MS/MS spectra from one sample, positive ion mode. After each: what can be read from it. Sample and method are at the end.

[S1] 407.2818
vs, >60%: 371.2607 [C24H35O3+ loss of 2 H2O] 353.2492 [C24H33O2+ loss of 3 H2O]
s, 25-60%: 389.2681 [C24H37O4+ loss of H2O] 354.2539 335.2420 [C24H31O+ loss of H8O4]
m, 5-25%: 407.2873 405.2680 387.2525 372.2612 369.2480 211.1481 [C16H19+ loss of C8H20O5] 159.1201 133.1030 [C10H13+] 119.0833
-> Composition C24H39O5+; not identified further. Class: Steroids and steroid derivatives. Confidence 1.00. It comes off at 258 s.

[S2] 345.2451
vs, >60%: 345.2470 [C22H33O3+ (precursor)] 327.2329 [C22H31O2+ loss of H2O]
s, 25-60%: 283.1735 [C19H23O2+ loss of C3H10O] 281.2239
m, 5-25%: 328.2381 254.2074 253.1970 [C19H25+ loss of C3H8O3] 241.1976 [C18H25+ loss of C4H8O3] 171.1171 [C13H15+ loss of C9H18O3] 161.1361 159.1174 [C12H15+ loss of C10H18O3] 133.1019 [C10H13+] 131.0867 [C10H11+] 121.1028 [C9H13+]
-> Composition C22H33O3+; not identified further. Confidence 0.90. It comes off at 260 s.

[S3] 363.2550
vs, >60%: 327.2327 [C22H31O2+ loss of 2 H2O]
s, 25-60%: 345.2463 [C22H33O3+ loss of H2O]
m, 5-25%: 361.1814 331.1970 328.2391 267.1733 [C19H23O+ loss of C3H12O3] 253.1968 [C19H25+ loss of C3H10O4] 221.1546 [C14H21O2+ loss of C8H14O2] 211.1393 173.1324 [C13H17+ loss of C9H18O4] 161.1326 [C12H17+] 159.1186 [C12H15+] 147.1200 133.0992
-> Composition C22H35O4+; not identified further. Class: Steroids and steroid derivatives. Confidence 0.99. It comes off at 261 s.
Chance of each structure for C22H34O4 [M+H]+: CC12CCC(O)CC1CCC1C2CCC2(C)C(C=CC(=O)O)CCC12O: 0.06; CC1C(=O)OC2CC3C4CCC5CC(O)C(O)CC5(C)C4CCC3(C)C21: 0.04; not listed: 0.90

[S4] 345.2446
vs, >60%: 345.2447 [C22H33O3+ (precursor)] 327.2345 [C22H31O2+ loss of H2O]
s, 25-60%: 328.2381 283.1727 [C19H23O2+ loss of C3H10O] 253.1999
m, 5-25%: 343.2081 309.2198 [C22H29O+ loss of 2 H2O] 299.2408 [C21H31O+ loss of CH2O2] 291.1932 271.2091 [C19H27O+ loss of C3H6O2] 159.1178 [C12H15+ loss of C10H18O3] 145.1002 135.1207 133.1034 [C10H13+]
-> Composition C22H33O3+; not identified further. Confidence 0.99. It comes off at 262 s.

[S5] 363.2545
vs, >60%: 345.2465 [C22H33O3+ loss of H2O] 327.2359 [C22H31O2+ loss of 2 H2O]
s, 25-60%: 331.1921 328.2349 309.2226 [C22H29O+ loss of 3 H2O] 267.1763 [C19H23O+ loss of C3H12O3] 253.1995 [C19H25+ loss of C3H10O4]
m, 5-25%: 291.1868 180.0977 173.1361 171.1175 [C13H15+ loss of C9H20O4] 145.1020 [C11H13+] 143.0870 [C11H11+] 131.0886
-> Composition C22H35O4+; not identified further. Confidence 0.99. It comes off at 262 s.

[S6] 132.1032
vs, >60%: 86.0959 [C5H12N+ loss of CH2O2]
s, 25-60%: 132.1039 [C6H14NO2+ (precursor)]
w, <5%: 113.9627
-> C6H14NO2+; most likely C6H13NO2 as [M+H]+. No structure assigned. Class: Carboxylic acids and derivatives. Confidence 0.98. It comes off at 263 s.
Chance of each structure for C6H13NO2 [M+H]+: Leucine, CC(C)CC(N)C(=O)O: 0.12; Isoleucine, CCC(C)C(N)C(=O)O: 0.04; not listed: 0.84

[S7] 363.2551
vs, >60%: 327.2338 [C22H31O2+ loss of 2 H2O] 253.1944 [C19H25+ loss of C3H10O4]
s, 25-60%: 363.2520 [C22H35O4+ (precursor)] 345.2450 [C22H33O3+ loss of H2O] 328.2339 309.2155 159.1180 [C12H15+]
m, 5-25%: 361.2383 346.2429 299.2262 [C17H31O4+ loss of C5H4] 267.1831 173.1342 [C13H17+ loss of C9H18O4] 135.1222 121.1023 [C9H13+]
-> Composition C22H35O4+; not identified further. Class: Steroids and steroid derivatives. Confidence 0.98. It comes off at 265 s.
Chance of each structure for C22H34O4 [M+H]+: CC(C(=O)O)C1CCC2C3CCC4CC(O)CCC4(C)C3C(=O)CC12C: 0.06; CC1C(=O)OC2CC3C4CCC5CC(O)CCC5(C)C4CC(O)C3(C)C21: 0.04; not listed: 0.90

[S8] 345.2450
vs, >60%: 345.2440 [C22H33O3+ (precursor)] 327.2352 [C22H31O2+ loss of H2O]
s, 25-60%: 328.2337 253.1965 [C19H25+ loss of C3H8O3]
m, 5-25%: 309.2107 299.2406 [C21H31O+ loss of CH2O2] 293.2133 [C18H29O3+ loss of C4H4] 283.1746 271.2062 [C19H27O+ loss of C3H6O2] 161.1323 [C12H17+ loss of C10H16O3] 159.1188 [C12H15+ loss of C10H18O3] 147.1186 [C11H15+ loss of C11H18O3] 139.0784 119.0866 [C9H11+]
-> Best ion formula, uncertain: C22H33O3+. Confidence 0.83. It comes off at 266 s.

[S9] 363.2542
vs, >60%: 327.2302 [C22H31O2+ loss of 2 H2O] 253.1952 [C19H25+ loss of C3H10O4]
s, 25-60%: 363.2543 [C22H35O4+ (precursor)] 345.2421 [C22H33O3+ loss of H2O] 325.2192 299.2394 [C21H31O+ loss of CH2O2 + H2O] 269.1944 [C19H25O+ loss of C3H10O3] 251.1846 197.1354 [C15H17+ loss of C7H18O4] 159.1179 [C12H15+] 135.1180 [C10H15+]
m, 5-25%: 309.2238 [C22H29O+ loss of 3 H2O] 271.2117 169.1029 [C13H13+ loss of C9H22O4]
-> Best ion formula, uncertain: C22H35O4+. Confidence 0.77. It comes off at 269 s.

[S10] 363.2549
vs, >60%: 363.2562 [C22H35O4+ (precursor)] 345.2433 [C22H33O3+ loss of H2O] 327.2342 [C22H31O2+ loss of 2 H2O]
s, 25-60%: 346.2519 328.2374 299.2394 [C21H31O+ loss of CH2O2 + H2O] 253.1974 [C19H25+ loss of C3H10O4] 159.1183 [C12H15+]
m, 5-25%: 325.2217 309.2209 [C22H29O+ loss of 3 H2O] 271.2079 [C19H27O+ loss of C3H8O3] 251.1824 [C19H23+ loss of C3H12O4] 161.1365 131.0861 [C10H11+]
-> Composition C22H35O4+; not identified further. Class: Steroids and steroid derivatives. Confidence 1.00. It comes off at 271 s.

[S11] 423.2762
vs, >60%: 405.2632 [C24H37O5+ loss of H2O] 387.2553 [C24H35O4+ loss of 2 H2O] 369.2424 [C24H33O3+ loss of 3 H2O]
s, 25-60%: 423.2703 421.2702 407.2769 388.2547 371.2568 351.2354 [C24H31O2+ loss of H8O4] 333.2258 227.1847
m, 5-25%: 385.2336 367.2272 194.1221
-> Composition C24H39O6+; not identified further. Class: Steroids and steroid derivatives. Confidence 0.93. It comes off at 274 s.

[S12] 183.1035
vs, >60%: 183.1029 [C10H15O3+ (precursor)] 127.0390 [C6H7O3+ loss of C4H8]
w, <5%: 141.0511 126.0562
-> C10H15O3+; most likely C10H14O3 as [M+H]+. No structure assigned. Confidence 0.97. It comes off at 279 s.

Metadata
Sample origin: Mus musculus
Mass spectrometer: maXis
Study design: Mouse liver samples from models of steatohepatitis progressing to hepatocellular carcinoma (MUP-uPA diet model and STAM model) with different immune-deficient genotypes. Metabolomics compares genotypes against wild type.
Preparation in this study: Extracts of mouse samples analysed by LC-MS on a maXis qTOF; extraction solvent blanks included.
This injection: genotype: Cd8a knockout; model: MUP-uPA
Study: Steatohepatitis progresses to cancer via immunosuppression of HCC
